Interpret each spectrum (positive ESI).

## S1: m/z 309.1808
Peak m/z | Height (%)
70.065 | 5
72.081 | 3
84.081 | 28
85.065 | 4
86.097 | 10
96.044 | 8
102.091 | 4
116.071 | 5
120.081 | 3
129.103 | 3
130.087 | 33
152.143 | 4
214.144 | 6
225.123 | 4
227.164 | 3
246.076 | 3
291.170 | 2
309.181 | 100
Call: Tentative composition C16H25N2O4+. Retention time: 112 s.
Peak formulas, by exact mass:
- m/z 70.065 C4H8N+
- m/z 72.081 C4H10N+
- m/z 84.081 C5H10N+
- m/z 85.065 C5H9O+
- m/z 86.097 C5H12N+
- m/z 96.044 C5H6NO+
- m/z 102.091 C5H12NO+
- m/z 116.071 C5H10NO2+
- m/z 120.081 C8H10N+
- m/z 129.103 C6H13N2O+
- m/z 130.087 C6H12NO2+
- m/z 152.143 C10H18N+
- m/z 214.144 C11H20NO3+ (C5H5NO lost)
- m/z 225.123 C11H17N2O3+ (C5H8O lost)
- m/z 227.164 C13H23O3+ (C3H2N2O lost)
- m/z 291.170 C16H23N2O3+ (H2O lost)
- m/z 309.181 precursor

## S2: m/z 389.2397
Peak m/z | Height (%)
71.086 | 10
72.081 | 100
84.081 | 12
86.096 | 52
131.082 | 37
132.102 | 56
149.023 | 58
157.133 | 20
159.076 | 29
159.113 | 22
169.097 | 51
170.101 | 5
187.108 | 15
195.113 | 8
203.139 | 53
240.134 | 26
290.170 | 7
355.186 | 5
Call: C17H33N4O6+; most likely C17H32N4O6 as [M+H]+. No structure assigned. Retention time: 118 s.
Peak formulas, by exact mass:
- m/z 71.086 C5H11+
- m/z 72.081 C4H10N+
- m/z 84.081 C5H10N+
- m/z 86.096 C5H12N+
- m/z 131.082 C5H11N2O2+
- m/z 132.102 C6H14NO2+
- m/z 149.023 C8H5O3+
- m/z 157.133 C8H17N2O+
- m/z 159.076 C6H11N2O3+
- m/z 159.113 C7H15N2O2+
- m/z 169.097 C8H13N2O2+
- m/z 187.108 C8H15N2O3+
- m/z 195.113 C10H15N2O2+
- m/z 203.139 C9H19N2O3+
- m/z 240.134 C11H18N3O3+
- m/z 290.170 C12H24N3O5+ (C5H9NO lost)

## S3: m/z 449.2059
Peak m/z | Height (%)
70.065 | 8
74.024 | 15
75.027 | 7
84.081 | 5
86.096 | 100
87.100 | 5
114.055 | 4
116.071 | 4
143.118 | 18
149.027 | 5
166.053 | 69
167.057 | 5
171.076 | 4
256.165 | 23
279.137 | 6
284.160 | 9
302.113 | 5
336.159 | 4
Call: C18H33N4O7S+; most likely C18H32N4O7S as [M+H]+. No structure assigned. Retention time: 119 s.
Peak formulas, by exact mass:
- m/z 70.065 C4H8N+
- m/z 74.024 C2H4NO2+
- m/z 84.081 C5H10N+
- m/z 86.096 C5H12N+
- m/z 114.055 C5H8NO2+
- m/z 143.118 C7H15N2O+
- m/z 149.027 C5H9O3S+
- m/z 166.053 C5H12NO3S+
- m/z 171.076 C7H11N2O3+
- m/z 256.165 C12H22N3O3+
- m/z 279.137 C11H23N2O4S+
- m/z 284.160 C13H22N3O4+
- m/z 302.113 C15H16N3O4+
- m/z 336.159 C13H26N3O5S+
Possible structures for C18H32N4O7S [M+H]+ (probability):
- CC(=O)NC(C)C(=O)NCC(=O)NC(CC(C)C)C(=O)NC(CCS(C)=O)C(=O)O (in silico), p=0.06
- CCC(C)C(NC(=O)CNC(=O)C(C)NC(C)=O)C(=O)NC(CCS(C)=O)C(=O)O (in silico), p=0.04
- none of these, p=0.90

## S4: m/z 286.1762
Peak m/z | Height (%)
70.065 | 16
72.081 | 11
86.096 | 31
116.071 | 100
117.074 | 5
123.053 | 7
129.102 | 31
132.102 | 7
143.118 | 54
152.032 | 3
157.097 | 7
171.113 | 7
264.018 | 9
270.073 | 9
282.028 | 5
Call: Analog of Leucylproline (CC(C)CC(N)C(=O)N1CCCC1C(=O)O); mass difference +57.0215, +C2H3NO. Likely C13H23N3O4, observed as [M+H]+. Treat the relationship as a lead only. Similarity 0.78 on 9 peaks. Retention time: 118 s.
Peak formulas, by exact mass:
- m/z 70.065 C4H8N+
- m/z 72.081 C4H10N+
- m/z 86.096 C5H12N+
- m/z 116.071 C5H10NO2+
- m/z 129.102 C6H13N2O+
- m/z 132.102 C6H14NO2+
- m/z 143.118 C7H15N2O+

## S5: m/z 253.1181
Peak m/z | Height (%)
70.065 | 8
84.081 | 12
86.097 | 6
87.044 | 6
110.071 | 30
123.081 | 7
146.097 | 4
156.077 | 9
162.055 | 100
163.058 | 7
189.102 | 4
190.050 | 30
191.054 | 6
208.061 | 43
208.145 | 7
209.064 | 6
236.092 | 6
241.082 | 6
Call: The ion is C12H17N2O4+. Retention time: 118 s.
Peak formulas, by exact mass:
- m/z 70.065 C4H8N+
- m/z 84.081 C5H10N+
- m/z 86.097 C5H12N+
- m/z 87.044 C4H7O2+
- m/z 123.081 C8H11O+
- m/z 146.097 C10H12N+
- m/z 162.055 C9H8NO2+ (C3H9NO2 lost)
- m/z 189.102 C11H13N2O+ (CH2O2 + H2O lost)
- m/z 190.050 C10H8NO3+ (C2H9NO lost)
- m/z 208.061 C10H10NO4+ (C2H7N lost)
- m/z 236.092 C12H14NO4+ (NH3 lost)

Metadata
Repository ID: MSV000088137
